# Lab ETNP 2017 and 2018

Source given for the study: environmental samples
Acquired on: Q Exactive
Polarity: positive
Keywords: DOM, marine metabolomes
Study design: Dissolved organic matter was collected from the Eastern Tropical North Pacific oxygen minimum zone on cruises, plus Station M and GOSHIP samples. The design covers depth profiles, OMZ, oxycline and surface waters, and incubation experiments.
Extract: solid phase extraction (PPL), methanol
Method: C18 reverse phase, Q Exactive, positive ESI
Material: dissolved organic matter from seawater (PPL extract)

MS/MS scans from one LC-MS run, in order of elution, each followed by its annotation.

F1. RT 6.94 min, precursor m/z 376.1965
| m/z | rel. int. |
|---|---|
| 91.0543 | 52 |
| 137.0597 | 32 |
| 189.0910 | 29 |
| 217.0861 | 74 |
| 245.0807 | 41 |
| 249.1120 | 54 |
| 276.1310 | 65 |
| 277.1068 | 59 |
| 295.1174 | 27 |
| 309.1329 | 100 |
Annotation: C17H30NO8+; most likely C17H26O8 as [M+NH4]+. No structure assigned. Likely class: Carboxylic acids and derivatives. (p = 0.94).
Annotated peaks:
309.1329: C16H21O6+
295.1174: C15H19O6+
277.1068: C15H17O5+
249.1120: C14H17O4+
245.0807: C14H13O4+
189.0910: C12H13O2+
137.0597: C8H9O2+
91.0543: C7H7+

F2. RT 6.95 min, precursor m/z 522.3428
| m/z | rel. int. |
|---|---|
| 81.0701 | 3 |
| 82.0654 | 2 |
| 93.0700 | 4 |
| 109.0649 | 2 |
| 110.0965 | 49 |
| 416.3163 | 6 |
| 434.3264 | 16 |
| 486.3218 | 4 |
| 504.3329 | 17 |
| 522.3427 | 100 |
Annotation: Ion formula C29H48NO7+; adduct and structure open. (p = 0.99).
Annotated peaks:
522.3427: C29H48NO7+ precursor
504.3329: C29H46NO6+
486.3218: C29H44NO5+
434.3264: C26H44NO4+
416.3163: C26H42NO3+
110.0965: C7H12N+
109.0649: C7H9O+
93.0700: C7H9+
81.0701: C6H9+

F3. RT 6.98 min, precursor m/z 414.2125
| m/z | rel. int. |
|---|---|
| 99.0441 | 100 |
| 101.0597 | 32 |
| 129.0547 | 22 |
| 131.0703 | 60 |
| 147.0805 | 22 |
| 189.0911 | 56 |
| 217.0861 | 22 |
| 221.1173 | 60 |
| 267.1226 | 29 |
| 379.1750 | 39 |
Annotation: C20H32NO8+; most likely C20H28O8 as [M+NH4]+. No structure assigned. (p = 0.99).
Annotated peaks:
379.1750: C20H27O7+
267.1226: C14H19O5+
221.1173: C13H17O3+
217.0861: C13H13O3+
189.0911: C12H13O2+
147.0805: C10H11O+
131.0703: C6H11O3+
129.0547: C6H9O3+
101.0597: C5H9O2+
99.0441: C5H7O2+

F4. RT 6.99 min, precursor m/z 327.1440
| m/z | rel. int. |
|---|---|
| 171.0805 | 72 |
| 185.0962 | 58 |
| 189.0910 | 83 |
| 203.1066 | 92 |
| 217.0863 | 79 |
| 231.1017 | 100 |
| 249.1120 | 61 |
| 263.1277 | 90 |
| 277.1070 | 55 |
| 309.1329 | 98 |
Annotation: Ion formula C16H23O7+; adduct and structure open. (p = 1.00).
Annotated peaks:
309.1329: C16H21O6+
277.1070: C15H17O5+
263.1277: C15H19O4+
249.1120: C14H17O4+
231.1017: C14H15O3+
217.0863: C13H13O3+
203.1066: C13H15O2+
189.0910: C12H13O2+
185.0962: C13H13O+
171.0805: C12H11O+

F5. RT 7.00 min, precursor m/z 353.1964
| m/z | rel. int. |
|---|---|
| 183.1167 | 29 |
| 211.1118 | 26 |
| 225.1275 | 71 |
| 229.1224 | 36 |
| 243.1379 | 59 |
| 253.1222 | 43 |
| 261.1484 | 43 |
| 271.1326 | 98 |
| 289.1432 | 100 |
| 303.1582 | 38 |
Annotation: C19H29O6+; most likely C19H28O6 as [M+H]+. No structure assigned. (p = 0.95).
Annotated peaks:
303.1582: C18H23O4+
289.1432: C17H21O4+
271.1326: C17H19O3+
261.1484: C16H21O3+
253.1222: C17H17O2+
243.1379: C16H19O2+
225.1275: C16H17O+
183.1167: C14H15+

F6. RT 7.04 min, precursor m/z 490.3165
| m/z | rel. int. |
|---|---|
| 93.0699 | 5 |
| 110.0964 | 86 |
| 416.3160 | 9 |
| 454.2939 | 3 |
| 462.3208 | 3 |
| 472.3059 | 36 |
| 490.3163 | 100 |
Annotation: Ion formula C28H44NO6+; adduct and structure open. (p = 1.00).
Annotated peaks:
490.3163: C28H44NO6+ precursor
472.3059: C28H42NO5+
416.3160: C26H42NO3+
110.0964: C7H12N+
93.0699: C7H9+

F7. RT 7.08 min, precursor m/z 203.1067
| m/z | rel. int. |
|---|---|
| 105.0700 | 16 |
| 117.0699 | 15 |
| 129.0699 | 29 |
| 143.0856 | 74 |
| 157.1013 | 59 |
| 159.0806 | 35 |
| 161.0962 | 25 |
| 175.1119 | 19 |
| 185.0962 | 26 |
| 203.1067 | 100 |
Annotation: Ion formula C13H15O2+; adduct and structure open. (p = 1.00).
Annotated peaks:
203.1067: C13H15O2+ precursor
185.0962: C13H13O+
175.1119: C12H15O+
161.0962: C11H13O+
159.0806: C11H11O+
157.1013: C12H13+
143.0856: C11H11+
129.0699: C10H9+
117.0699: C9H9+
105.0700: C8H9+

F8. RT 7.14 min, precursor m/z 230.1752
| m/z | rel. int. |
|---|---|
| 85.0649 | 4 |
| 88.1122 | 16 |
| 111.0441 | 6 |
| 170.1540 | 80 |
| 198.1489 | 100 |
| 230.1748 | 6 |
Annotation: C12H24NO3+; most likely C12H23NO3 as [M+H]+. No structure assigned. (p = 1.00).
Annotated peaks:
230.1748: C12H24NO3+ precursor
198.1489: C11H20NO2+
170.1540: C10H20NO+
111.0441: C6H7O2+
88.1122: C5H14N+

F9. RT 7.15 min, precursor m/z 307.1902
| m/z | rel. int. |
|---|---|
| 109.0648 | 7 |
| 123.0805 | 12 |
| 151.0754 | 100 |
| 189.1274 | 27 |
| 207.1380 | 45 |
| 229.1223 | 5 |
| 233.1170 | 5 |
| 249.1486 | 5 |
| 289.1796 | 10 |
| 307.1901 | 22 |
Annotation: Ion formula C18H27O4+; adduct and structure open. (p = 1.00).
Annotated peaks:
307.1901: C18H27O4+ precursor
289.1796: C18H25O3+
249.1486: C15H21O3+
233.1170: C14H17O3+
229.1223: C15H17O2+
207.1380: C13H19O2+
189.1274: C13H17O+
151.0754: C9H11O2+
123.0805: C8H11O+
109.0648: C7H9O+

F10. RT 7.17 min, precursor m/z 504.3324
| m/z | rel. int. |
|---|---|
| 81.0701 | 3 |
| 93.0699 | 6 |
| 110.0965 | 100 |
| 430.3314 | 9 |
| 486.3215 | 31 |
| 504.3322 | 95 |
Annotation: Ion formula C29H46NO6+; adduct and structure open. (p = 0.99).
Annotated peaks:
504.3322: C29H46NO6+ precursor
486.3215: C29H44NO5+
430.3314: C27H44NO3+
110.0965: C7H12N+
93.0699: C7H9+

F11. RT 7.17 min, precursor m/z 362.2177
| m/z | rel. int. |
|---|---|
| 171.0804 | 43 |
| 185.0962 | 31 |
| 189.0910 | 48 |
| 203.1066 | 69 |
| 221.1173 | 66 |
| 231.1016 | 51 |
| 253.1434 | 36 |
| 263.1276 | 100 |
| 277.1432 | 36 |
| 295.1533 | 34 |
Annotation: C17H32NO7+; most likely C17H28O7 as [M+NH4]+. No structure assigned. (p = 0.95).
Annotated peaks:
295.1533: C16H23O5+
277.1432: C16H21O4+
263.1276: C15H19O4+
253.1434: C14H21O4+
231.1016: C14H15O3+
189.0910: C12H13O2+
185.0962: C13H13O+
171.0804: C12H11O+

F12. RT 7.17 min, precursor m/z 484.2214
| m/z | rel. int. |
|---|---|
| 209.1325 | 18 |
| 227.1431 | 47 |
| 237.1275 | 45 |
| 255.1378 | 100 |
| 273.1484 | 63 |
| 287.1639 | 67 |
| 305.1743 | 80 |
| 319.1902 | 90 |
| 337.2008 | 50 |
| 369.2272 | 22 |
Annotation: No annotation.

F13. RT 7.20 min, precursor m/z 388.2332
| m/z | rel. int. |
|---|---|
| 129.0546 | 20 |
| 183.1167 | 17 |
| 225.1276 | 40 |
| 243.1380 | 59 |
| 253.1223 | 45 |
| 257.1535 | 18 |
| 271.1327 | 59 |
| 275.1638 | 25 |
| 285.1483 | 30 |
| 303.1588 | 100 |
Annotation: C19H34NO7+; most likely C19H30O7 as [M+NH4]+. No structure assigned. (p = 0.95).
Annotated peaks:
303.1588: C18H23O4+
285.1483: C18H21O3+
275.1638: C17H23O3+
271.1327: C17H19O3+
257.1535: C17H21O2+
243.1380: C16H19O2+
225.1276: C16H17O+
183.1167: C14H15+
129.0546: C6H9O3+

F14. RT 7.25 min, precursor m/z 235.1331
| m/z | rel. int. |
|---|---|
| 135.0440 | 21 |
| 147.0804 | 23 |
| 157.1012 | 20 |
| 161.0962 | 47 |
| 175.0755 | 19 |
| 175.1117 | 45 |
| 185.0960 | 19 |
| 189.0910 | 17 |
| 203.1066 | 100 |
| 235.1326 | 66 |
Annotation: Ion formula C14H19O3+; adduct and structure open. (p = 1.00).
Annotated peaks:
235.1326: C14H19O3+ precursor
203.1066: C13H15O2+
189.0910: C12H13O2+
185.0960: C13H13O+
175.1117: C12H15O+
175.0755: C11H11O2+
161.0962: C11H13O+
157.1012: C12H13+
147.0804: C10H11O+
135.0440: C8H7O2+

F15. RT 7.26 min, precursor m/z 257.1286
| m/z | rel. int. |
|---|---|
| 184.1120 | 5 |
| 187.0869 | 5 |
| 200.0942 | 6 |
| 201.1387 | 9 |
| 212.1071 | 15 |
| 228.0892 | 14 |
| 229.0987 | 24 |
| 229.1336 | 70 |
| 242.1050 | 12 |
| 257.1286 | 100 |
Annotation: Ion formula C15H17N2O2+; adduct and structure open. (p = 1.00).
Annotated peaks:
257.1286: C15H17N2O2+ precursor
242.1050: C14H14N2O2+•
229.1336: C14H17N2O+
228.0892: C13H12N2O2+•
212.1071: C14H14NO+
201.1387: C13H17N2+
187.0869: C11H11N2O+
184.1120: C13H14N+

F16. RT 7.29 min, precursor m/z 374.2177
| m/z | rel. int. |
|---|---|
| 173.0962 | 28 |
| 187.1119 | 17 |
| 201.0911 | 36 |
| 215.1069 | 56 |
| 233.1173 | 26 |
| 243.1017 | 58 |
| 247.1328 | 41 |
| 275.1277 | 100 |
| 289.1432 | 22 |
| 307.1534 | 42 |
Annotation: C18H32NO7+; most likely C18H28O7 as [M+NH4]+. No structure assigned. (p = 0.98).
Annotated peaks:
307.1534: C17H23O5+
289.1432: C17H21O4+
275.1277: C16H19O4+
247.1328: C15H19O3+
243.1017: C15H15O3+
201.0911: C13H13O2+
187.1119: C13H15O+
173.0962: C12H13O+

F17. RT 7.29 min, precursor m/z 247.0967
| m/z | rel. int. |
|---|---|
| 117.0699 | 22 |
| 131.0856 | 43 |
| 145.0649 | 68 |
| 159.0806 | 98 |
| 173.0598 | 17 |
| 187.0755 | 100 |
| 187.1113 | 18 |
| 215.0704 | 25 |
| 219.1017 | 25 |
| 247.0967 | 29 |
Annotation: Ion formula C14H15O4+; adduct and structure open. (p = 1.00).
Annotated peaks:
247.0967: C14H15O4+ precursor
219.1017: C13H15O3+
215.0704: C13H11O3+
187.0755: C12H11O2+
173.0598: C11H9O2+
159.0806: C11H11O+
145.0649: C10H9O+
131.0856: C10H11+
117.0699: C9H9+

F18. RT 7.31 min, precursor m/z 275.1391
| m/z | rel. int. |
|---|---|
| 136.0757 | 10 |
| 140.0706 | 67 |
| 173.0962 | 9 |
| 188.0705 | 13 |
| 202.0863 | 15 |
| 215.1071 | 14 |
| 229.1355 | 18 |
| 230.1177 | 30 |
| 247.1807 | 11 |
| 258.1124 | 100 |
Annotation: Ion formula C15H19N2O3+; adduct and structure open. (p = 0.98).
Annotated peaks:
258.1124: C15H16NO3+
230.1177: C14H16NO2+
215.1071: C14H15O2+
202.0863: C12H12NO2+
188.0705: C11H10NO2+
173.0962: C12H13O+
140.0706: C7H10NO2+
136.0757: C8H10NO+

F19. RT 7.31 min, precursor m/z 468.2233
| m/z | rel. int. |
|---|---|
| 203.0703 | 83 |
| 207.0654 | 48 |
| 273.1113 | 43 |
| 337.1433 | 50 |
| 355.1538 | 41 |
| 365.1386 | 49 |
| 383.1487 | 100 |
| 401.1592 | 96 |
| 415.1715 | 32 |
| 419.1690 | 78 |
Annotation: C23H34NO9+; most likely C23H30O9 as [M+NH4]+. No structure assigned. (p = 0.99).
Annotated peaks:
419.1690: C22H27O8+
401.1592: C22H25O7+
383.1487: C22H23O6+
365.1386: C22H21O5+
355.1538: C21H23O5+
337.1433: C21H21O4+
273.1113: C16H17O4+
207.0654: C11H11O4+
203.0703: C12H11O3+

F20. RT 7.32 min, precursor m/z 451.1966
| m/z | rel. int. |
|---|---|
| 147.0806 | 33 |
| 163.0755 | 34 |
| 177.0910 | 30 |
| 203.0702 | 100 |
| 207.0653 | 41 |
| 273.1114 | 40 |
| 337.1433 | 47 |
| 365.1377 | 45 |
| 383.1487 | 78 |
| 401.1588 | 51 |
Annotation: Ion formula C23H31O9+; adduct and structure open. (p = 1.00).
Annotated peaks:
401.1588: C22H25O7+
383.1487: C22H23O6+
365.1377: C22H21O5+
337.1433: C21H21O4+
273.1114: C16H17O4+
207.0653: C11H11O4+
203.0702: C12H11O3+
177.0910: C11H13O2+
163.0755: C10H11O2+
147.0806: C10H11O+

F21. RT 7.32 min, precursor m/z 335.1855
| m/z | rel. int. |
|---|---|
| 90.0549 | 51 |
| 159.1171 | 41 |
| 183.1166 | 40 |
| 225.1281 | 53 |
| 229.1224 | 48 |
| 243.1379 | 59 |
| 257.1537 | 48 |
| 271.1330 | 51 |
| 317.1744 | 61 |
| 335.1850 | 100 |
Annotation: Ion formula C19H27O5+; adduct and structure open. (p = 1.00).
Annotated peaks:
335.1850: C19H27O5+ precursor
317.1744: C19H25O4+
271.1330: C17H19O3+
257.1537: C17H21O2+
243.1379: C16H19O2+
229.1224: C15H17O2+
225.1281: C16H17O+
183.1166: C14H15+
159.1171: C12H15+

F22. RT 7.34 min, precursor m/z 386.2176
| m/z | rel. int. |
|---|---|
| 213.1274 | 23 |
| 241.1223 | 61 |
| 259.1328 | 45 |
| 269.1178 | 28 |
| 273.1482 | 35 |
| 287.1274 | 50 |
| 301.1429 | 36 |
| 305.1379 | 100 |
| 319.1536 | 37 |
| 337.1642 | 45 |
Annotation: C19H32NO7+; most likely C19H28O7 as [M+NH4]+. No structure assigned. (p = 1.00).
Annotated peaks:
337.1642: C18H25O6+
319.1536: C18H23O5+
305.1379: C17H21O5+
301.1429: C18H21O4+
287.1274: C17H19O4+
273.1482: C17H21O3+
269.1178: C17H17O3+
259.1328: C16H19O3+
241.1223: C16H17O2+

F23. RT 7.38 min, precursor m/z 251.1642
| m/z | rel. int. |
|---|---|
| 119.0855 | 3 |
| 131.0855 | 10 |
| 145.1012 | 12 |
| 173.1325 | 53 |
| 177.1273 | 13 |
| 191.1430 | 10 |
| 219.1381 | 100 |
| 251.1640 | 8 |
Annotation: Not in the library, but it fragments like Methyl jasmonate (CCC=CCC1C(=O)CCC1CC(=O)OC) offset by +26.0157 = +C2H2. Ion C15H23O3+, neutral C15H22O3. The formula is firmer than the structure.
Annotated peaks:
251.1640: C15H23O3+ precursor
219.1381: C14H19O2+
191.1430: C13H19O+
177.1273: C12H17O+
173.1325: C13H17+
145.1012: C11H13+
131.0855: C10H11+
119.0855: C9H11+

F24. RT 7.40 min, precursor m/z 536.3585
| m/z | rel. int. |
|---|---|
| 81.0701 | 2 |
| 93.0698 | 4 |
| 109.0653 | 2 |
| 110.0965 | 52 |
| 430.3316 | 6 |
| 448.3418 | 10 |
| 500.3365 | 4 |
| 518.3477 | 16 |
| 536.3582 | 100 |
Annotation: Ion formula C30H50NO7+; adduct and structure open. (p = 0.99).
Annotated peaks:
536.3582: C30H50NO7+ precursor
518.3477: C30H48NO6+
500.3365: C30H46NO5+
448.3418: C27H46NO4+
430.3316: C27H44NO3+
110.0965: C7H12N+
93.0698: C7H9+

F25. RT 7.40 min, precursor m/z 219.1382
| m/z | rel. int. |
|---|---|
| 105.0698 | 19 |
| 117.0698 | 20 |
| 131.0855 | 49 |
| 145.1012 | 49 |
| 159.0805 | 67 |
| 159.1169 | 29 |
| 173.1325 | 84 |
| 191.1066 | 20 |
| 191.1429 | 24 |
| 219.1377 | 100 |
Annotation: Ion formula C14H19O2+; adduct and structure open. (p = 1.00) May be an in-source fragment of F23.
Annotated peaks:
219.1377: C14H19O2+ precursor
191.1429: C13H19O+
191.1066: C12H15O2+
173.1325: C13H17+
159.1169: C12H15+
159.0805: C11H11O+
145.1012: C11H13+
131.0855: C10H11+
117.0698: C9H9+
105.0698: C8H9+

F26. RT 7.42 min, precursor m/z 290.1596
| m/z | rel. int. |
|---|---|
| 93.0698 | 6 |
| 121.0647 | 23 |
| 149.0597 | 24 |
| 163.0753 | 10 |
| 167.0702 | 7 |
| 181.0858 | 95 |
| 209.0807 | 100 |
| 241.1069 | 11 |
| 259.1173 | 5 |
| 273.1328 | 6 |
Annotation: C13H24NO6+; most likely C13H20O6 as [M+NH4]+. No structure assigned. (p = 0.99).
Annotated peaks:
273.1328: C13H21O6+
259.1173: C12H19O6+
241.1069: C12H17O5+
209.0807: C11H13O4+
181.0858: C10H13O3+
163.0753: C10H11O2+
149.0597: C9H9O2+
121.0647: C8H9O+
93.0698: C7H9+
Structure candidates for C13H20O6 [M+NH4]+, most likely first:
trimethyl hept-4-ene-1,1,7-tricarboxylate, COC(=O)CCC=CCCC(C(=O)OC)C(=O)OC (0.11)
C=C(C(=O)OC)C(CCCCC(=O)OC)C(=O)OC (in silico) (0.03)
something else (0.86)

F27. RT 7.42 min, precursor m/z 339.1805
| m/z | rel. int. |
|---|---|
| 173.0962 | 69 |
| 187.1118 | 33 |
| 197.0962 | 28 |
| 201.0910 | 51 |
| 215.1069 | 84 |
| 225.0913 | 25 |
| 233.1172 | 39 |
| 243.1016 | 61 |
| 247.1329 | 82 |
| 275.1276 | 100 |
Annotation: C18H27O6+; most likely C18H26O6 as [M+H]+. No structure assigned. (p = 0.91).
Annotated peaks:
275.1276: C16H19O4+
247.1329: C15H19O3+
243.1016: C15H15O3+
233.1172: C14H17O3+
225.0913: C15H13O2+
187.1118: C13H15O+
173.0962: C12H13O+

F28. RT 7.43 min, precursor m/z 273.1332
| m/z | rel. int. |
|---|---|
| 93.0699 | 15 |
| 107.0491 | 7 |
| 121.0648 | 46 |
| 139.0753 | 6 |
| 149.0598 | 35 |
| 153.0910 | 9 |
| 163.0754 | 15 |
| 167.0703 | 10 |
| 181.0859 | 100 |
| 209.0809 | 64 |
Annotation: C13H21O6+; most likely C13H20O6 as [M+H]+. No structure assigned. (p = 0.98).
Annotated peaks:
209.0809: C11H13O4+
181.0859: C10H13O3+
167.0703: C9H11O3+
163.0754: C10H11O2+
153.0910: C9H13O2+
149.0598: C9H9O2+
139.0753: C8H11O2+
121.0648: C8H9O+
107.0491: C7H7O+
93.0699: C7H9+
Structure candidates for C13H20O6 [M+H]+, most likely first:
trimethyl (E)-hept-3-ene-1,1,7-tricarboxylate, COC(=O)CCCC=CCC(C(=O)OC)C(=O)OC (0.12)
C=C(C(=O)OC)C(CCCCC(=O)OC)C(=O)OC (in silico) (0.05)
something else (0.83)

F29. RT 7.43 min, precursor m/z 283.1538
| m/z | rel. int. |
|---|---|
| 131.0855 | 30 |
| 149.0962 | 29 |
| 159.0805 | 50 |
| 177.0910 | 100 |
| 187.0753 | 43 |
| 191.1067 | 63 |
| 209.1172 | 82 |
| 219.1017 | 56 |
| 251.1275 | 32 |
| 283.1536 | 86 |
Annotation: Ion formula C15H23O5+; adduct and structure open. (p = 0.91).
Annotated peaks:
283.1536: C15H23O5+ precursor
251.1275: C14H19O4+
219.1017: C13H15O3+
209.1172: C12H17O3+
191.1067: C12H15O2+
187.0753: C12H11O2+
177.0910: C11H13O2+
149.0962: C10H13O+
131.0855: C10H11+

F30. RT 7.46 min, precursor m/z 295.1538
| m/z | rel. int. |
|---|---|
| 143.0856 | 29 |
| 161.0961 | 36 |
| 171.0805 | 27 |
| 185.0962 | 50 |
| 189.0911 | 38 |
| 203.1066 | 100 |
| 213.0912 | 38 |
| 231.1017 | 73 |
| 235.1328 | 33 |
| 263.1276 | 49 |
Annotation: Ion formula C16H23O5+; adduct and structure open. (p = 1.00).
Annotated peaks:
263.1276: C15H19O4+
235.1328: C14H19O3+
231.1017: C14H15O3+
213.0912: C14H13O2+
203.1066: C13H15O2+
189.0911: C12H13O2+
185.0962: C13H13O+
161.0961: C11H13O+
143.0856: C11H11+

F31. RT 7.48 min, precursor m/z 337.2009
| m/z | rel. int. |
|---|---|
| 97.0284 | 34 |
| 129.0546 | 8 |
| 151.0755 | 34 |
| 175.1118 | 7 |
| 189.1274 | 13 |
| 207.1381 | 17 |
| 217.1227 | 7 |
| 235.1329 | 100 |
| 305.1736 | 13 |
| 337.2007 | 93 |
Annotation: Ion formula C19H29O5+; adduct and structure open. (p = 1.00).
Annotated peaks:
337.2007: C19H29O5+ precursor
235.1329: C14H19O3+
217.1227: C14H17O2+
207.1381: C13H19O2+
189.1274: C13H17O+
175.1118: C12H15O+
151.0755: C9H11O2+
129.0546: C6H9O3+
97.0284: C5H5O2+

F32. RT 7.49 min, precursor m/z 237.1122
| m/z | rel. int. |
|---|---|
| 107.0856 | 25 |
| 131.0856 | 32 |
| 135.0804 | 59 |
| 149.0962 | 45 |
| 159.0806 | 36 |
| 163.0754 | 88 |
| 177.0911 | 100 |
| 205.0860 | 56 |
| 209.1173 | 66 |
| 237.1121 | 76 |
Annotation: Ion formula C13H17O4+; adduct and structure open. (p = 1.00).
Annotated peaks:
237.1121: C13H17O4+ precursor
209.1173: C12H17O3+
205.0860: C12H13O3+
177.0911: C11H13O2+
163.0754: C10H11O2+
159.0806: C11H11O+
149.0962: C10H13O+
135.0804: C9H11O+
131.0856: C10H11+
107.0856: C8H11+

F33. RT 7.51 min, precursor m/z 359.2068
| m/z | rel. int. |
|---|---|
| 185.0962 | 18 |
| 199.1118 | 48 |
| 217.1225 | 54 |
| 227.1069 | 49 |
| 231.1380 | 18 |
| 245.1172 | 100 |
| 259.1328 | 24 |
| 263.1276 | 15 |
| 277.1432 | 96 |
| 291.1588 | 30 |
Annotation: C18H31O7+; most likely C18H30O7 as [M+H]+. No structure assigned. (p = 0.94).
Annotated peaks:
291.1588: C17H23O4+
277.1432: C16H21O4+
263.1276: C15H19O4+
259.1328: C16H19O3+
245.1172: C15H17O3+
231.1380: C15H19O2+
227.1069: C15H15O2+
185.0962: C13H13O+

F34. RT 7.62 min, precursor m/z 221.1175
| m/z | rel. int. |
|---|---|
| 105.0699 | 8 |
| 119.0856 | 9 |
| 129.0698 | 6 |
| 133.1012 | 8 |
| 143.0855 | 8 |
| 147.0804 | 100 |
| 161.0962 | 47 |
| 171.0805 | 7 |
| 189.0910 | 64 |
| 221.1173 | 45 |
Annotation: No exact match. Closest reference: Methyl jasmonate, CCC=CCC1C(=O)CCC1CC(=O)OC ([M+H-H2O]+ 207.1380), shifted by +13.9793 (+O -H2). Ion formula C13H17O3+. Probably CH2 oxidized to a carbonyl; the site is not known. The formula is firmer than the structure.
Annotated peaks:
221.1173: C13H17O3+ precursor
189.0910: C12H13O2+
171.0805: C12H11O+
161.0962: C11H13O+
147.0804: C10H11O+
133.1012: C10H13+
129.0698: C10H9+
119.0856: C9H11+
105.0699: C8H9+

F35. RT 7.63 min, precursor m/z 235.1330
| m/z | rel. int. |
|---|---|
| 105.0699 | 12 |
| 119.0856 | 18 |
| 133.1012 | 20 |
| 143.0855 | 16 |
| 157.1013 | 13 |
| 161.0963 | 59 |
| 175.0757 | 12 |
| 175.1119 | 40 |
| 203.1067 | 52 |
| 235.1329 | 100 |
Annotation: Ion formula C14H19O3+; adduct and structure open. (p = 1.00).
Annotated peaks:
235.1329: C14H19O3+ precursor
203.1067: C13H15O2+
175.1119: C12H15O+
175.0757: C11H11O2+
161.0963: C11H13O+
157.1013: C12H13+
143.0855: C11H11+
133.1012: C10H13+
119.0856: C9H11+
105.0699: C8H9+

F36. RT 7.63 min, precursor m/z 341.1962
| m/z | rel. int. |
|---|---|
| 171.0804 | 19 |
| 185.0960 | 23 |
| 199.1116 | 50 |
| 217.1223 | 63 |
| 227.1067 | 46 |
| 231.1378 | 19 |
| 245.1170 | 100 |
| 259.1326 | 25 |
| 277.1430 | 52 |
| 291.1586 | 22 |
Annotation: C18H29O6+; most likely C18H28O6 as [M+H]+. No structure assigned. (p = 0.98).
Annotated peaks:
291.1586: C17H23O4+
277.1430: C16H21O4+
259.1326: C16H19O3+
245.1170: C15H17O3+
231.1378: C15H19O2+
227.1067: C15H15O2+
185.0960: C13H13O+
171.0804: C12H11O+

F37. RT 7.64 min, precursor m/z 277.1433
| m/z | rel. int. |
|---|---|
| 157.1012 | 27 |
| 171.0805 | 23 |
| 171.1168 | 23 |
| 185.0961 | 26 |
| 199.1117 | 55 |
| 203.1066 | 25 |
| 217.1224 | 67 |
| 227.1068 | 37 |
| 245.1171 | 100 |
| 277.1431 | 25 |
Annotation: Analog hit: Psilostachyin B | C=C1C(=O)OC2C1CCC(C)=C1CCC(=O)OC12C | [M+H]+ | delta +14.0157 | +CH2. Likely C16H20O4, observed as [M+H]+. The link is tentative. May be an in-source fragment of F36.
Annotated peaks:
277.1431: C16H21O4+ precursor
245.1171: C15H17O3+
227.1068: C15H15O2+
217.1224: C14H17O2+
203.1066: C13H15O2+
199.1117: C14H15O+
185.0961: C13H13O+
171.1168: C13H15+
157.1012: C12H13+

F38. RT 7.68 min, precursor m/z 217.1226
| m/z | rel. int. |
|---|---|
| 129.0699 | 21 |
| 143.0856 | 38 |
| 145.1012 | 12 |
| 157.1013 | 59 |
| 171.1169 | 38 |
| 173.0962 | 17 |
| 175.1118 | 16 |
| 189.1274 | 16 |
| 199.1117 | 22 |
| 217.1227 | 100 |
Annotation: Ion formula C14H17O2+; adduct and structure open. (p = 1.00) May be an in-source fragment of F36.
Annotated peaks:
217.1227: C14H17O2+ precursor
199.1117: C14H15O+
189.1274: C13H17O+
175.1118: C12H15O+
173.0962: C12H13O+
171.1169: C13H15+
157.1013: C12H13+
145.1012: C11H13+
143.0856: C11H11+
129.0699: C10H9+
